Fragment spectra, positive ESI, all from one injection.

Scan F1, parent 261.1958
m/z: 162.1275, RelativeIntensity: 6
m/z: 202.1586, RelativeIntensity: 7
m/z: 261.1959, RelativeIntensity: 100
Ion C16H25N2O+, likely [M+H]+ of C16H24N2O; structure open. Confidence 0.91. Observed at 8.8 min.
Peaks:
  261.1959: C16H25N2O+ precursor
  202.1586: C14H20N+ (loss of C2H5NO)
  162.1275: C11H16N+ (loss of C5H9NO)

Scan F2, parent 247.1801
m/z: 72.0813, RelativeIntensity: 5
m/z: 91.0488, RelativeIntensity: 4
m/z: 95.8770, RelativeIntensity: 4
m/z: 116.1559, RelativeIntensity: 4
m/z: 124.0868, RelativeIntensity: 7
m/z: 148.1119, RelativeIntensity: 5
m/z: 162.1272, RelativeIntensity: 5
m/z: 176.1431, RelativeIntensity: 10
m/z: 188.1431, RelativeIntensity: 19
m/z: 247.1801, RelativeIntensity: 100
The ion is C15H23N2O+. Confidence 0.96. Observed at 8.8 min.
Peaks:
  247.1801: C15H23N2O+ precursor
  188.1431: C13H18N+ (loss of C2H5NO)
  176.1431: C12H18N+ (loss of C3H5NO)
  162.1272: C11H16N+ (loss of C4H7NO)
  148.1119: C10H14N+ (loss of C5H9NO)
  72.0813: C4H10N+
Ranked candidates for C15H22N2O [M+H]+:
  Sophocarpine, O=C1C=CCC2C3CCCN4CCCC(CN12)C34 (0.18)
  CC(=O)NCCCCNCC=Cc1ccccc1 (0.08)
  other (0.74)

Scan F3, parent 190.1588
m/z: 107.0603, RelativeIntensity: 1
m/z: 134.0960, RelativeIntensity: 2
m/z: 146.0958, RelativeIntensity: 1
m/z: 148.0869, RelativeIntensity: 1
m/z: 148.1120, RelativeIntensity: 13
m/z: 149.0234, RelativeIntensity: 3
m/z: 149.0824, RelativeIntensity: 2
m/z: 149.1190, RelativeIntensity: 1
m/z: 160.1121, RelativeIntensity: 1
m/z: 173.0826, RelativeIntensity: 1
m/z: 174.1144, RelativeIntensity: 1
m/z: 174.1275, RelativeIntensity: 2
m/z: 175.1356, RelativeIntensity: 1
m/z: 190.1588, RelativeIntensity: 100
The ion is C13H20N+. Confidence 1.00. Observed at 8.9 min.
Peaks:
  190.1588: C13H20N+ precursor
  174.1275: C12H16N+ (loss of CH4)
  160.1121: C11H14N+ (loss of C2H6)
  148.1120: C10H14N+ (loss of C3H6)
  146.0958: C10H12N+ (loss of C3H8)
  134.0960: C9H12N+ (loss of C4H8)

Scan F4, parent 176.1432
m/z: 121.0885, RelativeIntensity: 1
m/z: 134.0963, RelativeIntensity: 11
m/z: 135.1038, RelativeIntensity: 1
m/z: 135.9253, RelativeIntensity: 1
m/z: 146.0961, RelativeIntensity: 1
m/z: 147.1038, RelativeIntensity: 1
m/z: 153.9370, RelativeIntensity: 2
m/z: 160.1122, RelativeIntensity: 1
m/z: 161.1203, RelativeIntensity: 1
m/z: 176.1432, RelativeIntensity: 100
The ion is C12H18N+. Confidence 1.00. Observed at 8.9 min.
Peaks:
  176.1432: C12H18N+ precursor
  161.1203: C11H15N+•
  160.1122: C11H14N+ (loss of CH4)
  146.0961: C10H12N+ (loss of C2H6)
  134.0963: C9H12N+ (loss of C3H6)

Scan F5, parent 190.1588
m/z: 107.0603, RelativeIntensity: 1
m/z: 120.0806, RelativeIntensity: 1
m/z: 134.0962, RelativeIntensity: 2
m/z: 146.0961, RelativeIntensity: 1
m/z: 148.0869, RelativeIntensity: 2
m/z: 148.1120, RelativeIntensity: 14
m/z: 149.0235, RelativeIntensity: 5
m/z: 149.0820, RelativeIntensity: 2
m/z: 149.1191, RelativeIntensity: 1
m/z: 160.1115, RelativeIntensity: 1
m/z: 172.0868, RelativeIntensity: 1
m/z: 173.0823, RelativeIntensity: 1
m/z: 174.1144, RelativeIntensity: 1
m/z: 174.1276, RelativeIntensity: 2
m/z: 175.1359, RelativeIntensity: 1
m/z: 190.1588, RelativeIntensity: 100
The ion is C13H20N+. Confidence 1.00. Observed at 9.0 min.
Peaks:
  190.1588: C13H20N+ precursor
  174.1276: C12H16N+ (loss of CH4)
  160.1115: C11H14N+ (loss of C2H6)
  148.1120: C10H14N+ (loss of C3H6)
  146.0961: C10H12N+ (loss of C3H8)
  134.0962: C9H12N+ (loss of C4H8)
  120.0806: C8H10N+ (loss of C5H10)

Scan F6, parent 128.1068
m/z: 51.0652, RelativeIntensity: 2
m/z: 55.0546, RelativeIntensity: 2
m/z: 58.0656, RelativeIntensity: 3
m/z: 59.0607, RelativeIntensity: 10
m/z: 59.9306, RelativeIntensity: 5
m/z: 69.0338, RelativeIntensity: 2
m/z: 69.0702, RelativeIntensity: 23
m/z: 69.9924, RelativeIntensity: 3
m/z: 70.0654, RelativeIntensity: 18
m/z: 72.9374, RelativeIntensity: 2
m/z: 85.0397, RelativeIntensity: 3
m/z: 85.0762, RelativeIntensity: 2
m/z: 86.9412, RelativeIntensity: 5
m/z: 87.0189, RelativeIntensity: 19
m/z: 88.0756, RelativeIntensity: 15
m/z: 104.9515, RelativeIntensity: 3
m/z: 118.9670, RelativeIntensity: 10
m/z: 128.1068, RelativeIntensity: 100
The ion is C7H14NO+. Confidence 0.99. Observed at 9.1 min.
Peaks:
  128.1068: C7H14NO+ precursor
  88.0756: C4H10NO+ (loss of C3H4)
  70.0654: C4H8N+ (loss of C3H6O)
  69.0702: C5H9+ (loss of C2H5NO)
  69.0338: C4H5O+ (loss of C3H9N)
  58.0656: C3H8N+ (loss of C4H6O)
  55.0546: C4H7+ (loss of C3H7NO)
Ranked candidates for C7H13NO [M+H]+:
  1-acetylpiperidine, CC(=O)N1CCCCC1 (0.13)
  other (0.87)

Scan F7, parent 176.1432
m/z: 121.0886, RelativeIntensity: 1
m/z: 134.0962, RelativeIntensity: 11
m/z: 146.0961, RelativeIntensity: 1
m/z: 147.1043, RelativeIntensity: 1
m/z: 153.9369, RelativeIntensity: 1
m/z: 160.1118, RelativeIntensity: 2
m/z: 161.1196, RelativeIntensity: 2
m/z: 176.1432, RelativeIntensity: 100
The ion is C12H18N+. Confidence 1.00. Observed at 9.1 min.
Peaks:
  176.1432: C12H18N+ precursor
  161.1196: C11H15N+•
  160.1118: C11H14N+ (loss of CH4)
  146.0961: C10H12N+ (loss of C2H6)
  134.0962: C9H12N+ (loss of C3H6)

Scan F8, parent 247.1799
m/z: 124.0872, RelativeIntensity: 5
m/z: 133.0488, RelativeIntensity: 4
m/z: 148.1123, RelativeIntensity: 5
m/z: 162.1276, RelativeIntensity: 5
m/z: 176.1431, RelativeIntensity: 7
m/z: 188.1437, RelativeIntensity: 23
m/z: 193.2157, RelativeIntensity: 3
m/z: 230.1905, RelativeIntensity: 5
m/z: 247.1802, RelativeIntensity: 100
The ion is C15H23N2O+. Confidence 0.96. Observed at 9.2 min.
Peaks:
  247.1802: C15H23N2O+ precursor
  188.1437: C13H18N+ (loss of C2H5NO)
  176.1431: C12H18N+ (loss of C3H5NO)
  162.1276: C11H16N+ (loss of C4H7NO)
  148.1123: C10H14N+ (loss of C5H9NO)
Ranked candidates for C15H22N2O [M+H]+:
  Sophocarpine, O=C1C=CCC2C3CCCN4CCCC(CN12)C34 (0.18)
  CC(=O)NCCCCNCC=Cc1ccccc1 (0.08)
  other (0.74)

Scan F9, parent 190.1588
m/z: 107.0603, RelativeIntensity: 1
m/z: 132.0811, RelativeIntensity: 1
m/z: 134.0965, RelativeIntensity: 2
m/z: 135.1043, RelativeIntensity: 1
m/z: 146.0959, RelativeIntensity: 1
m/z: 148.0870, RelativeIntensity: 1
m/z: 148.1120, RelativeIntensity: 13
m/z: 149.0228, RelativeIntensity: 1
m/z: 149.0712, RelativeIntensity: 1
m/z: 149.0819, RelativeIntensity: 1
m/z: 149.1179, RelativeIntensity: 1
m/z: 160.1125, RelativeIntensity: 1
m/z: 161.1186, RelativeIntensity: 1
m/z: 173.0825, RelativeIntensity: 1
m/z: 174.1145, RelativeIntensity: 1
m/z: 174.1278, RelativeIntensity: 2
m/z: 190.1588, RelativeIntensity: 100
The ion is C13H20N+. Confidence 1.00. Observed at 9.2 min.
Peaks:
  190.1588: C13H20N+ precursor
  174.1278: C12H16N+ (loss of CH4)
  160.1125: C11H14N+ (loss of C2H6)
  148.1120: C10H14N+ (loss of C3H6)
  146.0959: C10H12N+ (loss of C3H8)
  134.0965: C9H12N+ (loss of C4H8)
  132.0811: C9H10N+ (loss of C4H10)

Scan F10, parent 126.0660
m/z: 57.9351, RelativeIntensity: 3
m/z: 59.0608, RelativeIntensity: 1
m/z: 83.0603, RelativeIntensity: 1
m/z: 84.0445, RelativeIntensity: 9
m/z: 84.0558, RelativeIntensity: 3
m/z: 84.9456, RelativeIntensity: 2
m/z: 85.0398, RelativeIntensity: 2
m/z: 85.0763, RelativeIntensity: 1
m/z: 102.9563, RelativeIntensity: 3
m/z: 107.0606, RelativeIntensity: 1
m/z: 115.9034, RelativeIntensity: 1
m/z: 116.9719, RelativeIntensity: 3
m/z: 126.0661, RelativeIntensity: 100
Ion C5H8N3O+, likely [M+H]+ of C5H7N3O; structure open. Confidence 0.99. Observed at 9.5 min.
Peaks:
  126.0661: C5H8N3O+ precursor
  85.0398: C3H5N2O+ (loss of C2H3N)
  84.0558: C3H6N3+ (loss of C2H2O)
  84.0445: C4H6NO+ (loss of CH2N2)
  83.0603: C4H7N2+ (loss of HNCO)
  59.0608: C2H7N2+ (loss of C3HNO)
Ranked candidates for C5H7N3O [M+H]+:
  2-amino-4-hydroxy-6-methylpyrimidine, Cc1cc(O)nc(N)n1 (0.48)
  other (0.52)

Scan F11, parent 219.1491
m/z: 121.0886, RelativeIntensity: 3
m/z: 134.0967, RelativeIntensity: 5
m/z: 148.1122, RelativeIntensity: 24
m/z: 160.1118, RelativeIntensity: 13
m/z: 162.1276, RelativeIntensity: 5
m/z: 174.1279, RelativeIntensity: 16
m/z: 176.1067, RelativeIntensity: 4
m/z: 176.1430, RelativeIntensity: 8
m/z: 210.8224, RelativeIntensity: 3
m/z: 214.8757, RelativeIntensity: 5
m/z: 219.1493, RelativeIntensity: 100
Ion C13H19N2O+, likely [M+H]+ of C13H18N2O; structure open. Confidence 0.81. Observed at 9.5 min.
Peaks:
  219.1493: C13H19N2O+ precursor
  176.1430: C12H18N+ (loss of HNCO)
  176.1067: C11H14NO+ (loss of C2H5N)
  174.1279: C12H16N+ (loss of CH3NO)
  162.1276: C11H16N+ (loss of C2H3NO)
  160.1118: C11H14N+ (loss of C2H5NO)
  148.1122: C10H14N+ (loss of C3H5NO)
  134.0967: C9H12N+ (loss of C4H7NO)
  121.0886: C8H11N+•

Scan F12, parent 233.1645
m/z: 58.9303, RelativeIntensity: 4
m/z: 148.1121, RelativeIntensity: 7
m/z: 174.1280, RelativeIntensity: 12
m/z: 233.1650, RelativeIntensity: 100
Ion C14H21N2O+, likely [M+H]+ of C14H20N2O; structure open. Confidence 0.91. Observed at 9.7 min.
Peaks:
  233.1650: C14H21N2O+ precursor
  174.1280: C12H16N+ (loss of C2H5NO)
  148.1121: C10H14N+ (loss of C4H7NO)

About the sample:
Species: Rattus
Instrument: Q Exactive
Preparation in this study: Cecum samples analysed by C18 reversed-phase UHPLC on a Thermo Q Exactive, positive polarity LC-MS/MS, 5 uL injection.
Material: cecum
Method: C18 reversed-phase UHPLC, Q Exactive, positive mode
Study: SEED - Rat Cecum
